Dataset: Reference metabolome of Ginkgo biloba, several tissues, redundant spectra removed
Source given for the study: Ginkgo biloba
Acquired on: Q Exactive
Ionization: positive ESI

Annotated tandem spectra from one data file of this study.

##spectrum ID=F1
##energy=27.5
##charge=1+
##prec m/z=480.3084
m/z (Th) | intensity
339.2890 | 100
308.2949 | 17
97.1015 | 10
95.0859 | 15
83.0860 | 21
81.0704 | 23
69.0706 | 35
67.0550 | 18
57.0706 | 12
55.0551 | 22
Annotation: [M+H]+ of LPE 18:1, C23H46NO7P (rule-based lipid annotation).

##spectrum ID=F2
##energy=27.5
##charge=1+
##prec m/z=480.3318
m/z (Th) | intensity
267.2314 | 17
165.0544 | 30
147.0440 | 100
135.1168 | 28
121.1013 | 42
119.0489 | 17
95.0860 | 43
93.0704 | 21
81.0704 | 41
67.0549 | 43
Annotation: Ion C27H46NO6+, likely [M+NH4]+ of C27H42O6; structure open.

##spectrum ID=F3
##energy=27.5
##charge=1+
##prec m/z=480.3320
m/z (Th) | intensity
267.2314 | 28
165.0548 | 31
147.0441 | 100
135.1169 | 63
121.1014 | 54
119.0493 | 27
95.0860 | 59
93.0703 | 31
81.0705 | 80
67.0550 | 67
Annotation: Fragments: 147.0441 C9H7O2+, 135.1169 C10H15+, 81.0705 C6H9+, 67.0550 C5H7+. Ion C27H46NO6+, likely [M+NH4]+ of C27H42O6; structure open.

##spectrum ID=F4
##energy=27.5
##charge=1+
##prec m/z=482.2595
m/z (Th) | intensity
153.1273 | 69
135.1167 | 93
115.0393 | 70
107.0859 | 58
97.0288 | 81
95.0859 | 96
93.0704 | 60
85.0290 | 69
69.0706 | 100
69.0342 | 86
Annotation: Ion C21H40NO11+, likely [M+NH4]+ of C21H36O11; structure open.

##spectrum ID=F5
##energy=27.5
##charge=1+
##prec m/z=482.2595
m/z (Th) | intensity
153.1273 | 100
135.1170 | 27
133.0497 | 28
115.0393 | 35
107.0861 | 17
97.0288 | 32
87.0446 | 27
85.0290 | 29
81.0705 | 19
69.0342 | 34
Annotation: Ion C21H40NO11+, likely [M+NH4]+ of C21H36O11; structure open.
Candidates for C21H36O11 [M+NH4]+, with the chance of each: C=CC1(C)CCC(C(C)(C)OC2OC(COC3OCC(O)(CO)C3O)C(O)C(O)C2O)O1, p=0.13 | CC1(C)C2CCC(O)(COC3OC(COC4OCC(O)(CO)C4O)C(O)C(O)C3O)C1C2, p=0.04 | CC1(C)OC2(C)CCC1CC2OC1OC(COC2OCC(O)(CO)C2O)C(O)C(O)C1O, p=0.04 | Linalool oxide D 3-[apiosyl-(1->6)-glucoside], C=CC1(C)CCC(OC2OC(COC3OCC(O)(CO)C3O)C(O)C(O)C2O)C(C)(C)O1, p=0.04 | other, p=0.75

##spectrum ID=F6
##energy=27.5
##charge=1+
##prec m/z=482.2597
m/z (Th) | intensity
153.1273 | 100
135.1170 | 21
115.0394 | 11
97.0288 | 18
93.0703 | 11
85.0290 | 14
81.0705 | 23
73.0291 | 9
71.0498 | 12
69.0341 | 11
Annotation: Ion C21H40NO11+, likely [M+NH4]+ of C21H36O11; structure open.
Candidates for C21H36O11 [M+NH4]+, with the chance of each: C=CC1(C)CCC(C(C)(C)OC2OC(COC3OCC(O)(CO)C3O)C(O)C(O)C2O)O1, p=0.13 | CC1(C)C2CCC(O)(COC3OC(COC4OCC(O)(CO)C4O)C(O)C(O)C3O)C1C2, p=0.04 | CC1(C)OC2(C)CCC1CC2OC1OC(COC2OCC(O)(CO)C2O)C(O)C(O)C1O, p=0.04 | Linalool oxide D 3-[apiosyl-(1->6)-glucoside], C=CC1(C)CCC(OC2OC(COC3OCC(O)(CO)C3O)C(O)C(O)C2O)C(C)(C)O1, p=0.04 | other, p=0.75

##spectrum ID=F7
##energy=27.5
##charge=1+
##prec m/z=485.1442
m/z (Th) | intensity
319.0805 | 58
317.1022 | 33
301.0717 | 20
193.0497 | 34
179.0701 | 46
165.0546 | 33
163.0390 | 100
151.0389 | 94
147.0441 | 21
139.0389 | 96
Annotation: Ion C25H25O10+, likely [M+H]+ of C25H24O10; structure open. Class: Flavonoids.

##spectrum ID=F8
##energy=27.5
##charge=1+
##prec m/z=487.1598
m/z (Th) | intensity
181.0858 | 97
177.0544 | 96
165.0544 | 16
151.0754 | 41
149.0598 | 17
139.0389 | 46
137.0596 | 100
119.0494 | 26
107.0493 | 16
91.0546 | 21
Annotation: The ion is C25H27O10+.

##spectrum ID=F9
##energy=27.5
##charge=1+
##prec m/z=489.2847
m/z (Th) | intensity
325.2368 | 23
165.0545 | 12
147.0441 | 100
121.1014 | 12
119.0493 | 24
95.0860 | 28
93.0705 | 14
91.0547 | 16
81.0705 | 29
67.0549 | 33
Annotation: Peaks explained: 325.2368 C19H33O4+, 147.0441 C9H7O2+, 119.0493 C8H7O+, 95.0860 C7H11+, 81.0705 C6H9+, 67.0549 C5H7+. The ion is C28H41O7+.

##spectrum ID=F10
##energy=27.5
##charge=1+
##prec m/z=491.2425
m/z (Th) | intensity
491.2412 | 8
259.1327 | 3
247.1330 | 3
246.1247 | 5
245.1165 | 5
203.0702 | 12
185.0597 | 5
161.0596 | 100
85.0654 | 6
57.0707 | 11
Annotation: The ion is C30H35O6+.

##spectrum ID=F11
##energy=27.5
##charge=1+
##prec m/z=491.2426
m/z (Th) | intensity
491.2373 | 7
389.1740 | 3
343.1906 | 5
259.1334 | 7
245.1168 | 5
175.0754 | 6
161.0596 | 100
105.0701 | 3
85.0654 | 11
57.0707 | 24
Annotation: The ion is C30H35O6+.

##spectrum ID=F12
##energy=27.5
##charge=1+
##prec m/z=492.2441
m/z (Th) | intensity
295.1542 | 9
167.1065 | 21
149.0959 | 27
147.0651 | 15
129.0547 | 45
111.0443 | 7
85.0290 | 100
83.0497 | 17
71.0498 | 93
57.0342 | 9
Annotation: Ion C22H38NO11+, likely [M+NH4]+ of C22H34O11; structure open. Class: Organooxygen compounds.
